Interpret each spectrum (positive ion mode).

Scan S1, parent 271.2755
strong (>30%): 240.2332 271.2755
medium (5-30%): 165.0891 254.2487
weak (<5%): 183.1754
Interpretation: Likely formula C16H34N2O ([M+H]+, ion C16H35N2O+). (p = 1.00). It comes off at 8.6 min.
Chance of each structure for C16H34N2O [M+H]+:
  N-[3-(methylamino)propyl]dodecanamide, CCCCCCCCCCCC(=O)NCCCNC: 0.39
  other: 0.61
Fragment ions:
  240.2332 C15H30NO+ loss of CH5N
  254.2487 C16H32NO+ loss of NH3
  271.2755 precursor

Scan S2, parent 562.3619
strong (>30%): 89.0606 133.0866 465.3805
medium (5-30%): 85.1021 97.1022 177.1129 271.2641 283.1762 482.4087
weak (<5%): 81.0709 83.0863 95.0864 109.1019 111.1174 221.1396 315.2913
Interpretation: Likely formula C25H52O10S ([M+NH4]+, ion C25H56NO10S+). (p = 0.92). It comes off at 8.6 min.
Chance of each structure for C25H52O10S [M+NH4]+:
  CCCCCCCCCCCCCOCCOCCOCCOCCOCCOCCOS(=O)(=O)O: 0.47
  other: 0.53
Fragment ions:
  85.1021 C6H13+
  89.0606 C4H9O2+
  97.1022 C7H13+
  133.0866 C6H13O3+
  177.1129 C8H17O4+
  271.2641 C17H35O2+
  283.1762 C12H27O7+
  315.2913 C19H39O3+
  465.3805 C25H53O7+ loss of H3NO3S

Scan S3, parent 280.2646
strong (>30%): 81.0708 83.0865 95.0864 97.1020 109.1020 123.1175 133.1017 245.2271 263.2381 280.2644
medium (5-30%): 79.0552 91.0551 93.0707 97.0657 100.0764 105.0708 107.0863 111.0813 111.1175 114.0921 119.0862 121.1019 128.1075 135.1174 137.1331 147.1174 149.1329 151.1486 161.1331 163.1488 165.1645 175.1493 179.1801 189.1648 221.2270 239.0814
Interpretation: Ion formula C18H34NO+; adduct and structure open. (p = 0.99). It comes off at 8.5 min.
Fragment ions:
  79.0552 C6H7+
  81.0708 C6H9+ loss of C12H25NO
  83.0865 C6H11+ loss of C12H23NO
  91.0551 C7H7+ loss of C11H27NO
  93.0707 C7H9+ loss of C11H25NO
  95.0864 C7H11+ loss of C11H23NO
  97.0657 C6H9O+ loss of C12H25N
  97.1020 C7H13+ loss of C11H21NO
  100.0764 C5H10NO+ loss of C13H24
  105.0708 C8H9+ loss of C10H25NO
  107.0863 C8H11+ loss of C10H23NO
  109.1020 C8H13+ loss of C10H21NO
  111.0813 C7H11O+ loss of C11H23N
  111.1175 C8H15+ loss of C10H19NO
  114.0921 C6H12NO+ loss of C12H22
  119.0862 C9H11+ loss of C9H23NO
  121.1019 C9H13+ loss of C9H21NO
  123.1175 C9H15+ loss of C9H19NO
  128.1075 C7H14NO+ loss of C11H20
  133.1017 C10H13+ loss of C8H21NO
  135.1174 C10H15+ loss of C8H19NO
  137.1331 C10H17+ loss of C8H17NO
  147.1174 C11H15+ loss of C7H19NO
  149.1329 C11H17+ loss of C7H17NO
  151.1486 C11H19+ loss of C7H15NO
  163.1488 C12H19+ loss of C6H15NO
  165.1645 C12H21+ loss of C6H13NO
  179.1801 C13H23+ loss of C5H11NO
  221.2270 C16H29+ loss of C2H5NO
  245.2271 C18H29+ loss of H2O + NH3
  263.2381 C18H31O+ loss of NH3
  280.2644 precursor

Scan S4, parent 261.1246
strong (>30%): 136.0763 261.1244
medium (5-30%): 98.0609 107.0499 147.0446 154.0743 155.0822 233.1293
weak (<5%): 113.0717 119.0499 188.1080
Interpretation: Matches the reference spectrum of cyclo(tyrosyl-prolyl). Formula C14H16N2O3, ion [M+H]+, structure O=C1C(Cc2ccc(O)cc2)N=C(O)C2CCCN12. No standard was run, so an isomer is possible. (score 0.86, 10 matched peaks). It comes off at 8.6 min.
Fragment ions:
  98.0609 C5H8NO+ loss of C9H9NO2
  107.0499 C7H7O+ hydroxybenzyl
  113.0717 C5H9N2O+ loss of C9H8O2
  119.0499 C8H7O+ loss of C6H10N2O2
  136.0763 C8H10NO+ tyrosine immonium
  147.0446 C9H7O2+ loss of C5H10N2O
  155.0822 C7H11N2O2+ loss of C7H6O
  188.1080 C12H14NO+ loss of C2H3NO2
  233.1293 C13H17N2O2+ loss of CO
  261.1244 precursor

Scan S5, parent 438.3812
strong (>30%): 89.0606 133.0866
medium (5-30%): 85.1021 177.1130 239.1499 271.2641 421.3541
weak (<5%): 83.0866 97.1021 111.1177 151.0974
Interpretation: Likely formula C23H48O6 ([M+NH4]+, ion C23H52NO6+). (p = 0.99). It comes off at 8.6 min.
Chance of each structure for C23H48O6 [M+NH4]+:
  2-[2-[2-[2-(2-tridecoxyethoxy)ethoxy]ethoxy]ethoxy]ethanol, CCCCCCCCCCCCCOCCOCCOCCOCCOCCO: 0.30
  other: 0.70
Fragment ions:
  85.1021 C6H13+
  97.1021 C7H13+
  239.1499 C10H23O6+ loss of C13H29N
  421.3541 C23H49O6+ loss of NH3

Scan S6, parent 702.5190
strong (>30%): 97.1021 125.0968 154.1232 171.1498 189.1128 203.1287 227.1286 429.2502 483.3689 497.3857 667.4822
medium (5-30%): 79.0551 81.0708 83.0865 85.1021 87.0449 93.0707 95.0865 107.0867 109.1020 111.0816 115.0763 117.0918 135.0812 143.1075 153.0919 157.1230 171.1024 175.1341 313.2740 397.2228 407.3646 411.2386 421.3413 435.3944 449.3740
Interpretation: Ion formula C38H72NO10+; adduct and structure open. (p = 0.98). It comes off at 8.6 min.
Fragment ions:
  79.0551 C6H7+
  81.0708 C6H9+
  83.0865 C6H11+
  85.1021 C6H13+
  87.0449 C4H7O2+
  93.0707 C7H9+
  95.0865 C7H11+
  97.1021 C7H13+
  107.0867 C8H11+
  109.1020 C8H13+
  111.0816 C7H11O+
  115.0763 C6H11O2+
  117.0918 C6H13O2+
  125.0968 C8H13O+
  135.0812 C9H11O+
  143.1075 C8H15O2+
  153.0919 C9H13O2+
  154.1232 C9H16NO+
  157.1230 C9H17O2+
  171.1024 C9H15O3+
  175.1341 C9H19O3+
  189.1128 C9H17O4+
  203.1287 C10H19O4+
  227.1286 C12H19O4+
  429.2502 C22H37O8+
  483.3689 C28H51O6+
  497.3857 C29H53O6+
  667.4822 C38H67O9+ loss of H2O + NH3

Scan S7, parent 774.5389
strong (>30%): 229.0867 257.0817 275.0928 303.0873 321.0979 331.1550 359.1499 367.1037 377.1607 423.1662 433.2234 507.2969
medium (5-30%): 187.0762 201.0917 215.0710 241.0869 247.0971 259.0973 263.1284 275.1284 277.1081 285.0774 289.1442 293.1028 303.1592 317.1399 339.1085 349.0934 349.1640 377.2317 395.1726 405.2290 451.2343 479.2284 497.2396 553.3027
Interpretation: Unknown. It comes off at 8.5 min.

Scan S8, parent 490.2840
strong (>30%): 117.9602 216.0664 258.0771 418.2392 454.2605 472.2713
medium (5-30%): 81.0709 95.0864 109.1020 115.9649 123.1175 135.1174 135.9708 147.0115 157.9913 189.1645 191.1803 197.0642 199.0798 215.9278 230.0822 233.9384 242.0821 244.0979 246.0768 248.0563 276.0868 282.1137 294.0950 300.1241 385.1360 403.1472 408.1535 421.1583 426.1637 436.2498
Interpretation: Likely formula C27H39NO7 ([M+H]+, ion C27H40NO7+). (p = 0.99). It comes off at 8.6 min.
Fragment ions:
  81.0709 C6H9+
  95.0864 C7H11+
  109.1020 C8H13+
  123.1175 C9H15+
  135.1174 C10H15+
  189.1645 C14H21+
  191.1803 C14H23+
  216.0664 C12H10NO3+
  230.0822 C13H12NO3+
  242.0821 C14H12NO3+
  244.0979 C14H14NO3+
  246.0768 C13H12NO4+
  248.0563 C12H10NO5+
  258.0771 C14H12NO4+
  300.1241 C17H18NO4+ loss of C10H22O3
  418.2392 C27H32NO3+ loss of H8O4
  436.2498 C27H34NO4+ loss of 3 H2O
  454.2605 C27H36NO5+ loss of 2 H2O
  472.2713 C27H38NO6+ loss of H2O

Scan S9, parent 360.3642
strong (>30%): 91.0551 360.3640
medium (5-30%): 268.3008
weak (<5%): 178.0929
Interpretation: Ion formula C25H46N+; adduct and structure open. Class: Benzene and substituted derivatives. (p = 1.00). It comes off at 8.6 min.
Fragment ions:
  91.0551 C7H7+
  268.3008 C18H38N+ loss of C7H8
  360.3640 precursor

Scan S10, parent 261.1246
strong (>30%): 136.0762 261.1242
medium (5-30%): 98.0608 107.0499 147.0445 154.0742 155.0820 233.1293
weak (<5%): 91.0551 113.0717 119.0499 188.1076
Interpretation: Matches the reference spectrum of cyclo(tyrosyl-prolyl). Formula C14H16N2O3, ion [M+H]+, structure C1(Cc2ccc(O)cc2)N=C(O)C2CCCN2C1=O. Regioisomers cannot be ruled out by MS2. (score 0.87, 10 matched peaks). It comes off at 8.5 min.
Fragment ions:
  98.0608 C5H8NO+ loss of C9H9NO2
  107.0499 C7H7O+ hydroxybenzyl
  113.0717 C5H9N2O+ loss of C9H8O2
  119.0499 C8H7O+ loss of C6H10N2O2
  136.0762 C8H10NO+ tyrosine immonium
  147.0445 C9H7O2+ loss of C5H10N2O
  155.0820 C7H11N2O2+ loss of C7H6O
  188.1076 C12H14NO+ loss of C2H3NO2
  233.1293 C13H17N2O2+ loss of CO
  261.1242 precursor

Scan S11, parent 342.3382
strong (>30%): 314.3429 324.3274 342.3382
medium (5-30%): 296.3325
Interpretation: Likely formula C21H43NO2 ([M+H]+, ion C21H44NO2+). (p = 0.89). It comes off at 8.5 min.
Fragment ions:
  296.3325 C20H42N+ loss of CH2O2
  314.3429 C20H44NO+ loss of CO
  324.3274 C21H42NO+ loss of H2O
  342.3382 precursor

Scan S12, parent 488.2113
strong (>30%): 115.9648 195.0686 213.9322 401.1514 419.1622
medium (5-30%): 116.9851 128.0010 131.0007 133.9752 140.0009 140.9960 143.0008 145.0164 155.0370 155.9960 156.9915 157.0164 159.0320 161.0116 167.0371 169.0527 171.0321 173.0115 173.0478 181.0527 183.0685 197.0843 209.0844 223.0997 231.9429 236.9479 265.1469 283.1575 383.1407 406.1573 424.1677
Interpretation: Unknown. It comes off at 8.5 min.

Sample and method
The study covers: Epicoccum, Bacillus
Mass spectrometer: Q Exactive
Preparation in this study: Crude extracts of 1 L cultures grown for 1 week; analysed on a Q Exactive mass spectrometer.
Run details: material: crude extract of culture; time: 1 week
Title: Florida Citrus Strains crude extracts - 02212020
Keywords: citrus
Accession: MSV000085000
